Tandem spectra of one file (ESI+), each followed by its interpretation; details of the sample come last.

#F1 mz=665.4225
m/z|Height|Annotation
451.291|100|C23H39N4O5+
338.208|88|C17H28N3O4+
423.298|54|C22H39N4O4+
86.098|41|C5H12N+
550.362|24|C28H48N5O6+
310.214|23|C18H30O4+•
452.294|21|
215.140|20|C10H19N2O3+
339.211|18|
424.301|11|
116.070|11|C5H10NO2+
551.365|10|
185.166|10|C10H21N2O+
199.180|9|C11H23N2O+
227.175|7|C12H23N2O2+
522.364|7|
197.129|7|C10H17N2O2+
213.159|7|
-> C33H57N6O8+; most likely C33H56N6O8 as [M+H]+. No structure assigned. (p = 0.97). Eluted at 293 s.

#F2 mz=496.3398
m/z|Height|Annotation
184.074|100|C5H15NO4P+
496.337|13|C24H51NO7P+ precursor
104.108|13|C5H14NO+
124.999|11|
313.279|8|
86.099|7|
185.077|6|
258.114|5|
478.334|3|
-> lysophosphatidylcholine; LPC 16:0; C24H50NO7P; [M+H]+. Eluted at 422 s.

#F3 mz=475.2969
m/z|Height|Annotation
307.109|100|C16H20O4P+
363.172|83|C20H28O4P+
251.047|64|C12H12O4P+
364.175|24|
252.051|10|
308.113|10|
419.234|5|C24H36O4P+ (C4H8 lost)
-> C28H44O4P+; most likely C28H43O4P as [M+H]+. No structure assigned. Likely class: Organic phosphoric acids and derivatives. (p = 0.90). Eluted at 489 s.
Ranked candidates for C28H43O4P [M+H]+: bis(2,4-ditert-butylphenyl) hydrogen phosphate, CC(C)(C)c1ccc(OP(=O)(O)Oc2ccc(C(C)(C)C)cc2C(C)(C)C)c(C(C)(C)C)c1 30%; bis(2,6-ditert-butylphenyl) hydrogen phosphate, CC(C)(C)c1cccc(C(C)(C)C)c1OP(=O)(O)Oc1c(C(C)(C)C)cccc1C(C)(C)C 7%; CC(C)(C)CC(C)(C)c1ccc(OP(=O)(O)Oc2ccc(C(C)(C)CC(C)(C)C)cc2)cc1 4%; bis(3,5-ditert-butylphenyl) hydrogen phosphate, CC(C)(C)c1cc(OP(=O)(O)Oc2cc(C(C)(C)C)cc(C(C)(C)C)c2)cc(C(C)(C)C)c1 3%; not listed 56%

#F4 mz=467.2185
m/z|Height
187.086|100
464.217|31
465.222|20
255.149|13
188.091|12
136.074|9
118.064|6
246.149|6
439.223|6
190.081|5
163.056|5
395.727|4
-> No confident match or formula. Eluted at 352 s.

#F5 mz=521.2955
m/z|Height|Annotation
408.211|100|C18H31N3NaO6+
521.296|88|C24H42N4NaO7+ precursor
295.127|47|C12H20N2NaO5+
409.216|25|
207.150|8|C12H19N2O+
224.174|7|C10H23N3NaO+
195.087|6|C7H15O6+
296.135|6|
362.202|6|
120.084|5|
-> C24H42N4NaO7+; most likely C24H42N4O7 as [M+Na]+. No structure assigned. Likely class: Carboxylic acids and derivatives. (p = 0.94). Eluted at 333 s.

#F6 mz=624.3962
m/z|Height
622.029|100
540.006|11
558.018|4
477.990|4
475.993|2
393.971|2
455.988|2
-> No annotation. Eluted at 354 s.

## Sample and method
Organism: Coffea arabica
Instrument: maXis
Study design: Coffee products (ground, whole-bean and brewed) were profiled by untargeted LC-MS/MS as part of a food metabolomics class project. The design compares solid coffee extracts with brewed liquid coffee extracts across commercial products.
Preparation in this study: Solid coffee extracted in ethanol-water 19:1, brewed coffee in ethanol-water 9:1 (FoodOmics protocol); sulfadimethoxine internal standard; C18 reverse-phase UHPLC, Bruker maXis Impact HD, ESI positive, MS/MS.
Material: brewed liquid coffee
Coffee form: ground
Method: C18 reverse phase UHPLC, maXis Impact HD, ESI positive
Extract: ethanol-water (9:1)
Latitude and longitude as deposited: 32.87 N, 117.23 W
Title: Sytem wide MS class 2018 Food group 3 coffee
Keywords: coffee, food, GFOP
MassIVE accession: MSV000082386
